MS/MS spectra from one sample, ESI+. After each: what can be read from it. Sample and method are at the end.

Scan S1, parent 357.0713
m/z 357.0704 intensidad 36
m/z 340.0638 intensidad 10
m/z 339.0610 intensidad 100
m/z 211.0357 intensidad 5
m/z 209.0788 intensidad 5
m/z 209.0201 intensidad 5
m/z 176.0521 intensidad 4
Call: Unknown. Eluted at 3.4 min.

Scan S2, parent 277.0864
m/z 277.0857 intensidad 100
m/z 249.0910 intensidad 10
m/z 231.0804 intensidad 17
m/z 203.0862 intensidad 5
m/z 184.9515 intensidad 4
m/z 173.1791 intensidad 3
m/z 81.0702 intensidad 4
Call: Ion formula C18H13O3+; adduct and structure open. Eluted at 3.4 min.
Peaks: m/z 277.0857 precursor; m/z 249.0910 C17H13O2+ (loss of CO); m/z 231.0804 C17H11O+ (loss of CH2O2); m/z 203.0862 C16H11+ (loss of C2H2O3)
Structure candidates, most likely first: Tanshinone I, Cc1coc2c1C(=O)C(=O)c1c-2ccc2c(C)cccc12 as [M+H]+: 0.27; 3,6-diphenylbenzene-1,2,4,5-tetrol, Oc1c(O)c(-c2ccccc2)c(O)c(O)c1-c1ccccc1 as [M+H-H2O]+: 0.04; something else: 0.69

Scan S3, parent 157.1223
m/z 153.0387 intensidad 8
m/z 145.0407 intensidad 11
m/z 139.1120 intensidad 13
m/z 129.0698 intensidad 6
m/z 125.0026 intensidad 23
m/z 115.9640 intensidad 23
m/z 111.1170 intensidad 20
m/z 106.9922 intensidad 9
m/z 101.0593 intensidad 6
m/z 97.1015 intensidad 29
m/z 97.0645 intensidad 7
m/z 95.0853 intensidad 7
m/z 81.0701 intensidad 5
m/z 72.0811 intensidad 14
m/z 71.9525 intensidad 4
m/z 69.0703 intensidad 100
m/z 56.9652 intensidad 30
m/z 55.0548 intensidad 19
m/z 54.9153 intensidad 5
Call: Likely formula C9H16O2 ([M+H]+, ion C9H17O2+). Eluted at 3.6 min.
Peaks: m/z 139.1120 C9H15O+ (loss of H2O); m/z 111.1170 C8H15+ (loss of CH2O2); m/z 101.0593 C5H9O2+ (loss of C4H8); m/z 97.1015 C7H13+ (loss of C2H4O2); m/z 97.0645 C6H9O+ (loss of C3H8O); m/z 95.0853 C7H11+ (loss of C2H6O2); m/z 81.0701 C6H9+ (loss of C3H8O2); m/z 69.0703 C5H9+ (loss of C4H8O2); m/z 55.0548 C4H7+

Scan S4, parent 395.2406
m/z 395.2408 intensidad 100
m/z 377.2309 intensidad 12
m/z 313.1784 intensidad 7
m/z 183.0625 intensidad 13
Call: Likely formula C20H36O6 ([M+Na]+, ion C20H36NaO6+). Eluted at 3.7 min.
Peaks: m/z 395.2408 precursor; m/z 377.2309 C20H34NaO5+ (loss of H2O); m/z 183.0625 C7H12NaO4+

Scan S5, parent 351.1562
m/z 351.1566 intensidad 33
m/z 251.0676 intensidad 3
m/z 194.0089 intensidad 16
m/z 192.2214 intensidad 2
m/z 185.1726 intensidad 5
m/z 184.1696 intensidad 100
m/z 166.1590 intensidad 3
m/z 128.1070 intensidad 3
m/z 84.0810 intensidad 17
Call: Likely formula C18H26N2OS2 ([M+H]+, ion C18H27N2OS2+). Likely class: Benzothiazoles. Eluted at 3.8 min.
Peaks: m/z 351.1566 precursor; m/z 194.0089 C9H8NS2+; m/z 184.1696 C11H22NO+; m/z 84.0810 C5H10N+
Structure candidates for C18H26N2OS2 [M+H]+, most likely first: CC1(C)CC(O)CC(C)(C)N1CCSc1nc2ccccc2s1 (in silico): 0.21; something else: 0.79

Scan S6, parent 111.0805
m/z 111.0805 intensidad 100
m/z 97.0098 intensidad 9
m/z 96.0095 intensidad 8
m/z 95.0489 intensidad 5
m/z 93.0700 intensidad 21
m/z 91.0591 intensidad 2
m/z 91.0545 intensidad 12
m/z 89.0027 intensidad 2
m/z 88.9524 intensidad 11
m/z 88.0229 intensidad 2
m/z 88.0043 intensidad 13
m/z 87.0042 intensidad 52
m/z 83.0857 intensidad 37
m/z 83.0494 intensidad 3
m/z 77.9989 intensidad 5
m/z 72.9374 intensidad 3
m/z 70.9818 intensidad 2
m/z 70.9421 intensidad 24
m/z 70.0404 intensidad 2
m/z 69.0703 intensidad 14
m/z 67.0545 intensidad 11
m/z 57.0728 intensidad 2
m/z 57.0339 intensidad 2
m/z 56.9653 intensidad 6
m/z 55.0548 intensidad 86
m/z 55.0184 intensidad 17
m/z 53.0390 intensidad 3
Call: Ion formula C7H11O+; adduct and structure open. Eluted at 4.0 min.
Peaks: m/z 111.0805 precursor; m/z 95.0489 C6H7O+ (loss of CH4); m/z 93.0700 C7H9+ (loss of H2O); m/z 83.0857 C6H11+ (loss of CO); m/z 69.0703 C5H9+ (loss of C2H2O); m/z 67.0545 C5H7+ (loss of C2H4O); m/z 55.0548 C4H7+ (loss of C3H4O); m/z 55.0184 C3H3O+ (loss of C4H8)

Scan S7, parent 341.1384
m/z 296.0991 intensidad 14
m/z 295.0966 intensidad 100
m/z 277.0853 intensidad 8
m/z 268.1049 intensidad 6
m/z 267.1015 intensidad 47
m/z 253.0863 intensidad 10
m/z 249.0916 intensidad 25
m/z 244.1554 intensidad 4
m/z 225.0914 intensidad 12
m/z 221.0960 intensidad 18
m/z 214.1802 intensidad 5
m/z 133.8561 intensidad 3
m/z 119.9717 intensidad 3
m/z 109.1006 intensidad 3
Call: Ion formula C20H21O5+; adduct and structure open. Eluted at 4.2 min.
Peaks: m/z 295.0966 C18H15O4+ (loss of C2H6O); m/z 277.0853 C18H13O3+ (loss of C2H8O2); m/z 267.1015 C17H15O3+ (loss of C3H6O2); m/z 253.0863 C16H13O3+ (loss of C4H8O2); m/z 249.0916 C17H13O2+ (loss of C3H8O3); m/z 225.0914 C15H13O2+; m/z 221.0960 C16H13O+

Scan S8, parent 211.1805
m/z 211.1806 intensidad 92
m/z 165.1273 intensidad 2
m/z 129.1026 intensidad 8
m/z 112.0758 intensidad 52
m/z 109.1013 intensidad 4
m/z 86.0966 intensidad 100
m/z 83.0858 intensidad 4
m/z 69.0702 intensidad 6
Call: Ion formula C12H23N2O+; adduct and structure open. Eluted at 4.4 min.
Peaks: m/z 211.1806 precursor; m/z 129.1026 C6H13N2O+ (loss of C6H10); m/z 112.0758 C6H10NO+ (loss of C6H13N); m/z 86.0966 C5H12N+; m/z 69.0702 C5H9+

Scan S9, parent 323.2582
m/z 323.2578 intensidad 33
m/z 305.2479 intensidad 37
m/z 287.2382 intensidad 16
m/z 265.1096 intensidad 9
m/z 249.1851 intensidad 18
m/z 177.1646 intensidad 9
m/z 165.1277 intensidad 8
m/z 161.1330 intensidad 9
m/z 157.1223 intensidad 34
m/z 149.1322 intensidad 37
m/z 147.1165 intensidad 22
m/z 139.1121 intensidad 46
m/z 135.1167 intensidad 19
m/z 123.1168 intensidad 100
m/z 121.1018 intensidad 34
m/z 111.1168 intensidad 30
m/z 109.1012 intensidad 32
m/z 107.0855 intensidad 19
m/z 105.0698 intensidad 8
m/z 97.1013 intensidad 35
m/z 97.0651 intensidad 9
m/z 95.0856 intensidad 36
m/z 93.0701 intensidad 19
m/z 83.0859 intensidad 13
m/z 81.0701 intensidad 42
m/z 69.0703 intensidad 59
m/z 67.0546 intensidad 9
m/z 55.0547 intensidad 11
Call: Ion formula C20H35O3+; adduct and structure open. Eluted at 4.4 min.
Peaks: m/z 323.2578 precursor; m/z 305.2479 C20H33O2+ (loss of H2O); m/z 249.1851 C16H25O2+ (loss of C4H10O); m/z 177.1646 C13H21+; m/z 165.1277 C11H17O+; m/z 161.1330 C12H17+; m/z 157.1223 C9H17O2+; m/z 149.1322 C11H17+; m/z 147.1165 C11H15+; m/z 139.1121 C9H15O+; m/z 135.1167 C10H15+; m/z 123.1168 C9H15+; m/z 121.1018 C9H13+; m/z 111.1168 C8H15+; m/z 109.1012 C8H13+; m/z 107.0855 C8H11+; m/z 105.0698 C8H9+; m/z 97.1013 C7H13+; m/z 97.0651 C6H9O+; m/z 95.0856 C7H11+; m/z 93.0701 C7H9+; m/z 83.0859 C6H11+; m/z 81.0701 C6H9+; m/z 69.0703 C5H9+; m/z 67.0546 C5H7+; m/z 55.0547 C4H7+

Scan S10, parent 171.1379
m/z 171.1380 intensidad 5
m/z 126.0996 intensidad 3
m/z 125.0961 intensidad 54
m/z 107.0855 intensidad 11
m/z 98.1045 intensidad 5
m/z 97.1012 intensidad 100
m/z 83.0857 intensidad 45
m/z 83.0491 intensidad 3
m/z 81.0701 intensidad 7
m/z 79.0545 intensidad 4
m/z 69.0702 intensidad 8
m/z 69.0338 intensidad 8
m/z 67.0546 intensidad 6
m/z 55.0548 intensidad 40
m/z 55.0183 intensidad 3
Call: Ion formula C10H19O2+; adduct and structure open. Eluted at 4.5 min.
Peaks: m/z 171.1380 precursor; m/z 125.0961 C8H13O+ (loss of C2H6O); m/z 107.0855 C8H11+ (loss of C2H8O2); m/z 97.1012 C7H13+ (loss of C3H6O2); m/z 83.0857 C6H11+ (loss of C4H8O2); m/z 81.0701 C6H9+ (loss of C4H10O2); m/z 79.0545 C6H7+ (loss of C4H12O2); m/z 69.0702 C5H9+; m/z 69.0338 C4H5O+; m/z 67.0546 C5H7+; m/z 55.0548 C4H7+

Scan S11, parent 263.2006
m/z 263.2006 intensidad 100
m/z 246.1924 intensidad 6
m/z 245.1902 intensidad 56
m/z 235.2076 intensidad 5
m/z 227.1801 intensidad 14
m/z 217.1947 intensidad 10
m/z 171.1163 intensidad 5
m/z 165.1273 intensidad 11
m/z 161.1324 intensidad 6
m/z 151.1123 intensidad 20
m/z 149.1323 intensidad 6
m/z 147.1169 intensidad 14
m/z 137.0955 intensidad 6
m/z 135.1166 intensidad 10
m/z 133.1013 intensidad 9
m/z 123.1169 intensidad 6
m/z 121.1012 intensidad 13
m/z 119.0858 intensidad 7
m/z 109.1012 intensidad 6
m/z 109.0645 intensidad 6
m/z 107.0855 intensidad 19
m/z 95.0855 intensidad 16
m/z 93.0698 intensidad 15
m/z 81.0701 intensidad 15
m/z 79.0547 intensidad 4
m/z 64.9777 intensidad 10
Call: Ion formula C17H27O2+; adduct and structure open. Eluted at 4.6 min.
Peaks: m/z 263.2006 precursor; m/z 245.1902 C17H25O+ (loss of H2O); m/z 227.1801 C17H23+ (loss of 2 H2O); m/z 217.1947 C16H25+ (loss of CH2O2); m/z 165.1273 C11H17O+ (loss of C6H10O); m/z 161.1324 C12H17+; m/z 151.1123 C10H15O+; m/z 149.1323 C11H17+; m/z 147.1169 C11H15+; m/z 137.0955 C9H13O+; m/z 135.1166 C10H15+; m/z 133.1013 C10H13+; m/z 123.1169 C9H15+; m/z 121.1012 C9H13+; m/z 119.0858 C9H11+; m/z 109.1012 C8H13+; m/z 109.0645 C7H9O+; m/z 107.0855 C8H11+; m/z 95.0855 C7H11+; m/z 93.0698 C7H9+; m/z 81.0701 C6H9+; m/z 79.0547 C6H7+

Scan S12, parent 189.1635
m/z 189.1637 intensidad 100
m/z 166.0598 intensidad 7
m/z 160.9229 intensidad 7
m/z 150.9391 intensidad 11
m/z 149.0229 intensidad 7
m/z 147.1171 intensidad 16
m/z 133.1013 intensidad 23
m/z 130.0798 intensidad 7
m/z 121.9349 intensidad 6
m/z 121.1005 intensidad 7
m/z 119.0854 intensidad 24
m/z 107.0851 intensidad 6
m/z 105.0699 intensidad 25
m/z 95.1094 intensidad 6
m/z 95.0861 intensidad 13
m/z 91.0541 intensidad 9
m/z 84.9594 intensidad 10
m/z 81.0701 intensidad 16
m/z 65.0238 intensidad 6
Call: Ion formula C14H21+; adduct and structure open. Eluted at 5.7 min.
Peaks: m/z 189.1637 precursor; m/z 147.1171 C11H15+ (loss of C3H6); m/z 133.1013 C10H13+ (loss of C4H8); m/z 121.1005 C9H13+ (loss of C5H8); m/z 119.0854 C9H11+ (loss of C5H10); m/z 107.0851 C8H11+ (loss of C6H10); m/z 105.0699 C8H9+ (loss of C6H12); m/z 95.0861 C7H11+ (loss of C7H10); m/z 91.0541 C7H7+ (loss of C7H14); m/z 81.0701 C6H9+

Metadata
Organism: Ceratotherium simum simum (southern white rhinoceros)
MS platform: Q Exactive
Latitude and longitude as deposited: 32.88 N, 117.23 W
Sex: female
Setting: zoo
Extract: methanol-water (1:1)
Material: feces
Method: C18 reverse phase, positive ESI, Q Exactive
Health: healthy
Study: SD Zoo - Rhino fecal samples 2019
Repository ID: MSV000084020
